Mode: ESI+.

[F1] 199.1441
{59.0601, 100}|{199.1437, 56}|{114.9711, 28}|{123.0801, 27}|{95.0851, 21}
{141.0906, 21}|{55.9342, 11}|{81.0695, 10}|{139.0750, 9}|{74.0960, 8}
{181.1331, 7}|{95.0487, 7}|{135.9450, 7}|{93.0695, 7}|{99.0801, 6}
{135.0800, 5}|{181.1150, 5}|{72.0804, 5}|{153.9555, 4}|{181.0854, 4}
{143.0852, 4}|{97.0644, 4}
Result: The ion is C10H19N2O2+. (p = 0.99). tR 2.3 min.
Annotated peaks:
  m/z 199.1437 precursor
  m/z 181.1331 C10H17N2O+ loss of H2O
  m/z 141.0906 C8H13O2+ loss of C2H6N2
  m/z 139.0750 C8H11O2+ loss of C2H8N2
  m/z 135.0800 C9H11O+ loss of CH8N2O
  m/z 123.0801 C8H11O+ loss of C2H8N2O
  m/z 99.0801 C6H11O+ loss of C4H8N2O
  m/z 95.0851 C7H11+ loss of C3H8N2O2
  m/z 95.0487 C6H7O+ loss of C4H12N2O
  m/z 93.0695 C7H9+ loss of C3H10N2O2
  m/z 81.0695 C6H9+ loss of C4H10N2O2
  m/z 74.0960 C4H12N+ loss of C6H7NO2
  m/z 72.0804 C4H10N+ loss of C6H9NO2
  m/z 59.0601 C2H7N2+ loss of C8H12O2

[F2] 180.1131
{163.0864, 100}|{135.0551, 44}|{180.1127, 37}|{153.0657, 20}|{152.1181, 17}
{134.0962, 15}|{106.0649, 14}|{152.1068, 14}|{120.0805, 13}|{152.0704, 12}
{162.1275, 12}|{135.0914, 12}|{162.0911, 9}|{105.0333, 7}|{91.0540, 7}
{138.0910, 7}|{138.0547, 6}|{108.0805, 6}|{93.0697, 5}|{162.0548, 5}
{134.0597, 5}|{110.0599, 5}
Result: The ion is C9H14N3O+. (p = 0.99). tR 2.3 min.
Annotated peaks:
  m/z 180.1127 precursor
  m/z 163.0864 C9H11N2O+ loss of NH3
  m/z 152.1181 C8H14N3+ loss of CO
  m/z 138.0910 C8H12NO+ loss of CH2N2
  m/z 135.0914 C8H11N2+ loss of CH3NO
  m/z 135.0551 C7H7N2O+ loss of C2H7N
  m/z 134.0597 C8H8NO+ loss of CH6N2
  m/z 120.0805 C8H10N+ loss of CH4N2O
  m/z 110.0599 C6H8NO+ loss of C3H6N2
  m/z 108.0805 C7H10N+ loss of C2H4N2O
  m/z 106.0649 C7H8N+ loss of C2H6N2O
  m/z 105.0333 C7H5O+ loss of C2H9N3
  m/z 93.0697 C7H9+ loss of C2H5N3O
  m/z 91.0540 C7H7+ loss of C2H7N3O

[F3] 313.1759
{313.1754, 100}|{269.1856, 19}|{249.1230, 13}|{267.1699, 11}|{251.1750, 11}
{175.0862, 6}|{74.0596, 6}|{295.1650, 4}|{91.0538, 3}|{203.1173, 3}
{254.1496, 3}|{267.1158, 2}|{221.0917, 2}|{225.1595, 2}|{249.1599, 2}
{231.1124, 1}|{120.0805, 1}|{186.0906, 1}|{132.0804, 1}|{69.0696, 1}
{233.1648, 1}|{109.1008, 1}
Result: Best ion formula, uncertain: C15H25N2O5+. (p = 0.79). tR 2.4 min.
Annotated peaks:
  m/z 313.1754 precursor
  m/z 295.1650 C15H23N2O4+ loss of H2O
  m/z 269.1856 C14H25N2O3+ loss of CO2
  m/z 267.1699 C14H23N2O3+ loss of CH2O2
  m/z 251.1750 C14H23N2O2+ loss of CH2O3
  m/z 249.1599 C14H21N2O2+ loss of CH2O2 + H2O
  m/z 249.1230 C13H17N2O3+ loss of C2H8O2
  m/z 233.1648 C14H21N2O+ loss of CH4O4
  m/z 231.1124 C13H15N2O2+ loss of C2H10O3
  m/z 225.1595 C12H21N2O2+ loss of C3H4O3
  m/z 203.1173 C12H15N2O+ loss of C3H10O4
  m/z 186.0906 C12H12NO+ loss of C3H13NO4
  m/z 132.0804 C9H10N+ loss of C6H15NO5
  m/z 120.0805 C8H10N+ loss of C7H15NO5
  m/z 109.1008 C8H13+
  m/z 91.0538 C7H7+
  m/z 74.0596 C3H8NO+
  m/z 69.0696 C5H9+

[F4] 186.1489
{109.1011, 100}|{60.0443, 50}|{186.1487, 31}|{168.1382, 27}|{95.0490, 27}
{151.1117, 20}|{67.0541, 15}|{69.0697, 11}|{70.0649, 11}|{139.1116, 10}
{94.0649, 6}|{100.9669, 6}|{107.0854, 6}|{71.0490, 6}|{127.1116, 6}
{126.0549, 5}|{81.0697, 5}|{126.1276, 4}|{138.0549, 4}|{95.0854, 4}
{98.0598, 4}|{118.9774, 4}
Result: The ion is C10H20NO2+. (p = 1.00). tR 2.4 min.
Annotated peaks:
  m/z 186.1487 precursor
  m/z 168.1382 C10H18NO+ loss of H2O
  m/z 151.1117 C10H15O+ loss of H2O + NH3
  m/z 139.1116 C9H15O+ loss of CH5NO
  m/z 127.1116 C8H15O+ loss of C2H5NO
  m/z 126.1276 C8H16N+ loss of C2H4O2
  m/z 109.1011 C8H13+ loss of C2H7NO2
  m/z 107.0854 C8H11+ loss of C2H9NO2
  m/z 95.0490 C6H7O+ loss of C4H13NO
  m/z 94.0649 C6H8N+ loss of C4H12O2
  m/z 81.0697 C6H9+ loss of C4H11NO2
  m/z 71.0490 C4H7O+ loss of C6H13NO
  m/z 70.0649 C4H8N+ loss of C6H12O2
  m/z 69.0697 C5H9+ loss of C5H11NO2
  m/z 67.0541 C5H7+ loss of C5H13NO2
  m/z 60.0443 C2H6NO+ loss of C8H14O

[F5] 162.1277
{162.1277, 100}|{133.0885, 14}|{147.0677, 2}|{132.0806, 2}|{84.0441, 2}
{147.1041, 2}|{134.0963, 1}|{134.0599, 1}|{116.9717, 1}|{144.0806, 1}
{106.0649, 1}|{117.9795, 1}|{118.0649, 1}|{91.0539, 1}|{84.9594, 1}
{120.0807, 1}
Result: The ion is C11H16N+. (p = 0.99). tR 2.4 min.
Annotated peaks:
  m/z 162.1277 precursor
  m/z 147.1041 C10H13N+•
  m/z 134.0963 C9H12N+ loss of C2H4
  m/z 132.0806 C9H10N+ loss of C2H6
  m/z 118.0649 C8H8N+ loss of C3H8
  m/z 106.0649 C7H8N+ loss of C4H8
  m/z 91.0539 C7H7+ loss of C4H9N

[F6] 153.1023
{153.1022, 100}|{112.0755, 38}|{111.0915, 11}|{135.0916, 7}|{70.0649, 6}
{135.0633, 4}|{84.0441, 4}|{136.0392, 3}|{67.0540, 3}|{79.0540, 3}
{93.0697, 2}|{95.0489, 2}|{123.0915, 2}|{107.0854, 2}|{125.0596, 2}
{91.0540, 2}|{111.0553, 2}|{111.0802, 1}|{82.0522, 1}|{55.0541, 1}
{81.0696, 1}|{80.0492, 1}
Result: The ion is C8H13N2O+. (p = 0.99). tR 2.4 min.
Annotated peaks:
  m/z 153.1022 precursor
  m/z 135.0916 C8H11N2+ loss of H2O
  m/z 123.0915 C7H11N2+ loss of CH2O
  m/z 112.0755 C6H10NO+ loss of C2H3N
  m/z 111.0915 C6H11N2+ loss of C2H2O
  m/z 95.0489 C6H7O+ loss of C2H6N2
  m/z 93.0697 C7H9+ loss of CH4N2O
  m/z 91.0540 C7H7+ loss of CH6N2O
  m/z 84.0441 C4H6NO+ loss of C4H7N
  m/z 79.0540 C6H7+ loss of C2H6N2O
  m/z 70.0649 C4H8N+ loss of C4H5NO
  m/z 67.0540 C5H7+ loss of C3H6N2O

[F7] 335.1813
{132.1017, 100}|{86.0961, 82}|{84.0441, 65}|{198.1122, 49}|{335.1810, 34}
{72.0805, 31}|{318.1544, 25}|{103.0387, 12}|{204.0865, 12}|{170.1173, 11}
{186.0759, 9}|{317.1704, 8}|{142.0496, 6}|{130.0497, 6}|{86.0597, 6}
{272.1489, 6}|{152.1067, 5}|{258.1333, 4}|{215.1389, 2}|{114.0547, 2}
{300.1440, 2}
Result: Ion C14H27N2O7+, likely [M+H]+ of C14H26N2O7; structure open. Class: Carboxylic acids and derivatives. (p = 0.97). tR 2.5 min.
Possible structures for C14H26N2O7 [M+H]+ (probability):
  CCC(C)C(NC(=O)CCC(N)C(=O)OCC(O)CO)C(=O)O (in silico) (0.07)
  CC(C)CC(NC(=O)CCC(N)C(=O)OCC(O)CO)C(=O)O (in silico) (0.05)
  none of these (0.88)
Annotated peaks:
  m/z 335.1810 precursor
  m/z 318.1544 C14H24NO7+ loss of NH3
  m/z 317.1704 C14H25N2O6+ loss of H2O
  m/z 272.1489 C13H22NO5+ loss of CH5NO2
  m/z 258.1333 C12H20NO5+ loss of C2H7NO2
  m/z 204.0865 C8H14NO5+ loss of C6H13NO2
  m/z 198.1122 C10H16NO3+ loss of C4H11NO4
  m/z 186.0759 C8H12NO4+ loss of C6H15NO3
  m/z 170.1173 C9H16NO2+ loss of C5H11NO5
  m/z 152.1067 C9H14NO+ loss of C5H13NO6
  m/z 142.0496 C6H8NO3+ loss of C8H19NO4
  m/z 132.1017 C6H14NO2+
  m/z 130.0497 C5H8NO3+
  m/z 103.0387 C4H7O3+
  m/z 86.0961 C5H12N+
  m/z 86.0597 C4H8NO+
  m/z 84.0441 C4H6NO+
  m/z 72.0805 C4H10N+

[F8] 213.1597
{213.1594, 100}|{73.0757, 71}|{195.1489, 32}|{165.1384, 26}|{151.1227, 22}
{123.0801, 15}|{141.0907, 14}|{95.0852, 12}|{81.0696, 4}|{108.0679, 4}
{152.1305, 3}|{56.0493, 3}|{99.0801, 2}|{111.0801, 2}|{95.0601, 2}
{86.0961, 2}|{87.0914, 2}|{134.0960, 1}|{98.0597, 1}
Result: The ion is C11H21N2O2+. (p = 0.99). tR 2.5 min.
Annotated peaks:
  m/z 213.1594 precursor
  m/z 195.1489 C11H19N2O+ loss of H2O
  m/z 165.1384 C10H17N2+ loss of CH4O2
  m/z 151.1227 C9H15N2+ loss of C2H6O2
  m/z 141.0907 C8H13O2+ loss of C3H8N2
  m/z 123.0801 C8H11O+ loss of C3H10N2O
  m/z 95.0852 C7H11+ loss of C4H10N2O2
  m/z 81.0696 C6H9+ loss of C5H12N2O2
  m/z 73.0757 C3H9N2+ loss of C8H12O2

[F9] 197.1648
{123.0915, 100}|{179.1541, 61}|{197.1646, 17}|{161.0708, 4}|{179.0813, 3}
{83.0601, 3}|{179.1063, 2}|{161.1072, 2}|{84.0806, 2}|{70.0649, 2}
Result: The ion is C11H21N2O+. (p = 1.00). tR 2.5 min.
Annotated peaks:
  m/z 197.1646 precursor
  m/z 179.1541 C11H19N2+ loss of H2O
  m/z 123.0915 C7H11N2+ loss of C4H10O

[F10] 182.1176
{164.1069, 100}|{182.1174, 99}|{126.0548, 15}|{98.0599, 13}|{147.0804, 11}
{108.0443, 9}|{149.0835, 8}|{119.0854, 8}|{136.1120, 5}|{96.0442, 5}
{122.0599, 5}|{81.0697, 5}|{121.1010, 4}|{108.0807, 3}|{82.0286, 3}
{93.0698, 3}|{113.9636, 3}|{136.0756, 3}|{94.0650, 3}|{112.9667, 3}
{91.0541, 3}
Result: Ion C10H16NO2+, likely [M+H]+ of C10H15NO2; structure open. (p = 0.93). tR 2.6 min.
Annotated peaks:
  m/z 182.1174 precursor
  m/z 164.1069 C10H14NO+ loss of H2O
  m/z 147.0804 C10H11O+ loss of H2O + NH3
  m/z 136.1120 C9H14N+ loss of CH2O2
  m/z 126.0548 C6H8NO2+ loss of C4H8
  m/z 122.0599 C7H8NO+ loss of C3H8O
  m/z 121.1010 C9H13+ loss of CH3NO2
  m/z 119.0854 C9H11+ loss of CH5NO2
  m/z 108.0443 C6H6NO+ loss of C4H10O
  m/z 98.0599 C5H8NO+ loss of C5H8O
  m/z 96.0442 C5H6NO+ loss of C5H10O
  m/z 81.0697 C6H9+ loss of C4H7NO2

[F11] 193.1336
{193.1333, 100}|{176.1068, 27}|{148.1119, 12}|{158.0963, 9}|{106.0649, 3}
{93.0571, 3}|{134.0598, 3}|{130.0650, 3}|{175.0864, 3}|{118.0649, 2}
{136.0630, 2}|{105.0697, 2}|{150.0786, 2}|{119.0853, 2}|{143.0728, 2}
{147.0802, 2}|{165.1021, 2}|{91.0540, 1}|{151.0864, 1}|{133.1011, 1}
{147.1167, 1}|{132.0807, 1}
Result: The ion is C11H17N2O+. Class: Pyridines and derivatives. (p = 0.98). tR 2.6 min.
Annotated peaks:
  m/z 193.1333 precursor
  m/z 176.1068 C11H14NO+ loss of NH3
  m/z 165.1021 C9H13N2O+ loss of C2H4
  m/z 158.0963 C11H12N+ loss of H2O + NH3
  m/z 151.0864 C8H11N2O+ loss of C3H6
  m/z 148.1119 C10H14N+ loss of CH3NO
  m/z 147.0802 C10H11O+ loss of CH6N2
  m/z 134.0598 C8H8NO+ loss of C3H9N
  m/z 133.1011 C10H13+ loss of CH4N2O
  m/z 132.0807 C9H10N+ loss of C2H7NO
  m/z 130.0650 C9H8N+ loss of C2H9NO
  m/z 119.0853 C9H11+ loss of C2H6N2O
  m/z 118.0649 C8H8N+ loss of C3H9NO
  m/z 106.0649 C7H8N+ loss of C4H9NO
  m/z 105.0697 C8H9+ loss of C3H8N2O
  m/z 93.0571 C6H7N+•
  m/z 91.0540 C7H7+ loss of C4H10N2O

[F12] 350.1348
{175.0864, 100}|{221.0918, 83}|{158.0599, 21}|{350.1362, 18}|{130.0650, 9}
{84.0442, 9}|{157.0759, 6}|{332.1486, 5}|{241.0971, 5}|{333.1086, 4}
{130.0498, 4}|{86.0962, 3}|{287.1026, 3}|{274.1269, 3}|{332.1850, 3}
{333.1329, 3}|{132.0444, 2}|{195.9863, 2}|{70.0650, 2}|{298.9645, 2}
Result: Ion C16H20N3O6+, likely [M+H]+ of C16H19N3O6; structure open. Class: Carboxylic acids and derivatives. (p = 0.99). tR 2.6 min.
Possible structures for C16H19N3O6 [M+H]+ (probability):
  NC(CCC(=O)NC(CC1C(O)=Nc2ccccc21)C(=O)O)C(=O)O (in silico) (0.12)
  NC(CCC(=O)NC(Cc1c[nH]c2ccc(O)cc12)C(=O)O)C(=O)O (0.04)
  none of these (0.84)
Annotated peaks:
  m/z 350.1362 precursor
  m/z 241.0971 C14H13N2O2+ loss of C2H7NO4
  m/z 221.0918 C11H13N2O3+ loss of C5H7NO3
  m/z 175.0864 C10H11N2O+ loss of C6H9NO5
  m/z 158.0599 C10H8NO+ loss of C6H12N2O5
  m/z 157.0759 C10H9N2+ loss of C6H11NO6
  m/z 130.0650 C9H8N+
  m/z 84.0442 C4H6NO+

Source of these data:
Mass spectrometer: Orbitrap Fusion Lumos
Sample metadata: material: algal extract; method: positive mode, MS2, Orbitrap Fusion Lumos
Data set: DOM LCMS-Interlab Study 2021 Lab5, version 2
